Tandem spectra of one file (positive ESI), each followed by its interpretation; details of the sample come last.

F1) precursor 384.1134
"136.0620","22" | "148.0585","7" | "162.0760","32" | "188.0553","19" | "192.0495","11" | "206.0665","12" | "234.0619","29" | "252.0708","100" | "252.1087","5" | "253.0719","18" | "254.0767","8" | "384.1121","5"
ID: Formula C14H17N5O8, ion [M+H]+. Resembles S-N6-succinyladenosine (C(C(=O)O)C(Nc1ncnc2c1ncn2C1OC(CO)C(O)C1O)C(=O)O) but not peak for peak; possibly an isomer. Belongs to Nucleosides, nucleotides, and analogues / Purine nucleosides. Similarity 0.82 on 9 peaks. RT 0.6 min.
Annotated peaks: 384.1121: C14H18N5O8+ (precursor) | 136.0620: C5H6N5+

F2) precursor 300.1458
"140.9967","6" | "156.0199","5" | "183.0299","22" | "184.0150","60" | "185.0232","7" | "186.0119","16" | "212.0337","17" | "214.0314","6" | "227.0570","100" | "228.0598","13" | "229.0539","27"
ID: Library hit: Metoclopramide; C14H22ClN3O2; [M+H]+; CCN(CC)CCNC(=O)c1cc(Cl)c(N)cc1OC. Belongs to Benzenoids / Benzene and substituted derivatives. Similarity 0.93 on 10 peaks. RT 3.3 min.
Annotated peaks: 227.0570: C10H12ClN2O2+ from *CCNC(=O)c1cc(Cl)c(N)cc1OC | 184.0150: C8H7ClNO2+ from *C(=O)c1cc(Cl)c(N)cc1OC | 183.0299: C8H8ClN2O+ (C6H15NO lost)

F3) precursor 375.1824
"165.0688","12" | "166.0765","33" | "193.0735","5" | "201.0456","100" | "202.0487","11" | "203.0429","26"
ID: Hydroxyzine, C21H27ClN2O2, [M+H]+, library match (level 2). SMILES OCCOCCN1CCN(C(c2ccccc2)c2ccc(Cl)cc2)CC1. Belongs to Benzene and substituted derivatives. RT 5.9 min.
Annotated peaks: 193.0735: C7H14ClN2O2+ (C14H14 lost) | 165.0688: C13H9+

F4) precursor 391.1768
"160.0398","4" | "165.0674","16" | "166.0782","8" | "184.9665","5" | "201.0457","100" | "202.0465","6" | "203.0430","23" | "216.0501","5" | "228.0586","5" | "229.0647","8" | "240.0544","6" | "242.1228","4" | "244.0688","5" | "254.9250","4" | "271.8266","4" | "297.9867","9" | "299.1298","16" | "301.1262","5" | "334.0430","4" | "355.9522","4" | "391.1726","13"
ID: Ion C21H28ClN2O3+, likely [M+H]+ of C21H27ClN2O3; structure open. Likely class: Benzene and substituted derivatives. RT 6.1 min.
Annotated peaks: 391.1726: C21H28ClN2O3+ (precursor) | 299.1298: C18H20ClN2+ (C3H8O3 lost) | 228.0586: C14H11ClN+ (C7H17NO3 lost) | 203.0430: C10H7N2O3+ (C11H21Cl lost) | 165.0674: C7H14ClO2+ | 160.0398: C9H6NO2+

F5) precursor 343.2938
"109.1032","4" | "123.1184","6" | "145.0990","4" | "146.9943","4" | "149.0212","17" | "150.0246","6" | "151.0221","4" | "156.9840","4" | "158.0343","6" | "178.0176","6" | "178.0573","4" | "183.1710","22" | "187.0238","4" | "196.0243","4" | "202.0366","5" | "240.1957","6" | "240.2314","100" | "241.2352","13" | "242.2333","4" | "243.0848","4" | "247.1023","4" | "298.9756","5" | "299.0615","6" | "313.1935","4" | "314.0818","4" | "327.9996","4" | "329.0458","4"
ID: The ion is C19H39N2O3+. Likely class: Carboxylic acids and derivatives. RT 6.9 min.
Annotated peaks: 240.2314: C15H30NO+ (C4H9NO2 lost) | 240.1957: C14H26NO2+ (C5H13NO lost)

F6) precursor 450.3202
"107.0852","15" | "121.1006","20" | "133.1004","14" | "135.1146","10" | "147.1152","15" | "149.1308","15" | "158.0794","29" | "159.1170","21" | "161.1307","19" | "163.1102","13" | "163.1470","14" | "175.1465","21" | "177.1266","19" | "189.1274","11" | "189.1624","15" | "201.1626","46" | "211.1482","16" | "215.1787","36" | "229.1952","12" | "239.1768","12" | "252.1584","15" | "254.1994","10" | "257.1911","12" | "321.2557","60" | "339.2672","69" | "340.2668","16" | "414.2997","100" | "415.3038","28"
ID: Glycoursodeoxycholic acid, C26H43NO5, [M+H]+, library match (level 2). SMILES CC(CCC(=O)NCC(=O)O)C1CCC2C3C(O)CC4CC(O)CCC4(C)C3CCC12C The spectrum does not separate it from glycodeoxycholic acid (CC(CCC(=O)NCC(=O)O)C1CCC2C3CCC4CC(O)CCC4(C)C3CC(O)C12C). (Lipids and lipid-like molecules > Steroids and steroid derivatives). RT 7.0 min.
Annotated peaks: 414.2997: C26H40NO3+ (2 H2O lost) | 339.2672: C24H35O+ (C2H9NO4 lost) | 321.2557: C24H33+ (C2H11NO5 lost) | 257.1911: C18H25O+ (C8H19NO4 lost) | 252.1584: C14H22NO3+ (C12H22O2 lost) | 239.1768: C18H23+ | 215.1787: C16H23+ | 211.1482: C16H19+ | 201.1626: C15H21+ | 189.1624: C14H21+ | 189.1274: C13H17O+ | 177.1266: C12H17O+ | 175.1465: C13H19+ | 163.1102: C11H15O+ | 161.1307: C12H17+ | 159.1170: C12H15+ | 158.0794: C7H12NO3+ | 149.1308: C11H17+ | 147.1152: C11H15+ | 133.1004: C10H13+ | 121.1006: C9H13+ | 107.0852: C8H11+

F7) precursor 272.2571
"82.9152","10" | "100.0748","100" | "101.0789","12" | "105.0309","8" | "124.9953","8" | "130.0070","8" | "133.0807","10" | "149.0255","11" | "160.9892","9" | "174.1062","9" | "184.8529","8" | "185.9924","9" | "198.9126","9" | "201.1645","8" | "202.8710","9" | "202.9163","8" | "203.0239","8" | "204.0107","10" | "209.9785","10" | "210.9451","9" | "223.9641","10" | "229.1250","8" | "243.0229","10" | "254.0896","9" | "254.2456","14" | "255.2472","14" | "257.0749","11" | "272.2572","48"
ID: The ion is C16H34NO2+. RT 7.4 min.
Annotated peaks: 272.2572: C16H34NO2+ (precursor) | 254.2456: C16H32NO+ (H2O lost) | 100.0748: C5H10NO+ (C11H24O lost)

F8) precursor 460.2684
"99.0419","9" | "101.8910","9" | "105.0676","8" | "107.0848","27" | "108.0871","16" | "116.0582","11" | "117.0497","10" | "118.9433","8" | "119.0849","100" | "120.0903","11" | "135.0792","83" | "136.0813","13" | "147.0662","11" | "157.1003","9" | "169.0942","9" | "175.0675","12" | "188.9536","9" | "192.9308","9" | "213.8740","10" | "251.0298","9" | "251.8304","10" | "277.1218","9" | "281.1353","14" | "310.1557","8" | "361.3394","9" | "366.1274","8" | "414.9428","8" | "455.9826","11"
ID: The ion is C26H38NO6+. RT 7.9 min.
Annotated peaks: 281.1353: C15H21O5+ (C11H17NO lost) | 157.1003: C12H13+ | 135.0792: C9H11O+ | 119.0849: C9H11+ | 107.0848: C8H11+

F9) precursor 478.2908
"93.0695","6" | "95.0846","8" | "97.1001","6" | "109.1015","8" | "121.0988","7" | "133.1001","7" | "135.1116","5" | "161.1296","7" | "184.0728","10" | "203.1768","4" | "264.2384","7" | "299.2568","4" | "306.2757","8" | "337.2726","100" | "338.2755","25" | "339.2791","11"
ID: The ion is C23H45NO7P+. Likely class: Glycerophospholipids. RT 8.3 min.
Annotated peaks: 337.2726: C21H37O3+ (C2H8NO4P lost) | 306.2757: C20H36NO+ (C3H9O6P lost) | 299.2568: C18H35O3+ (C5H10NO4P lost) | 184.0728: C5H15NO4P+ | 133.1001: C10H13+ | 109.1015: C8H13+ | 97.1001: C7H13+ | 95.0846: C7H11+ | 93.0695: C7H9+

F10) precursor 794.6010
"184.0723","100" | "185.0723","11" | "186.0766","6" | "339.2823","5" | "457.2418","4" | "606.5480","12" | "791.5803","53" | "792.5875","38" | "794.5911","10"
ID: Lipid: PC O-38:5 (C46H84NO7P, [M+H]+). Only the total of carbons and double bonds is known. RT 12.0 min.
Annotated peaks: 186.0766: C8H12NO4+ | 184.0723: C5H15NO4P+

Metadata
Species: Homo sapiens
Mass spectrometer: maXis
Preparation in this study: 2013 protocol into aqueous and organic fractions; UPLC-QTOF MS on a maXis instrument.
Material: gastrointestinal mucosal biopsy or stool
Method: aqueous extract, maXis
Study: Human dataset
MassIVE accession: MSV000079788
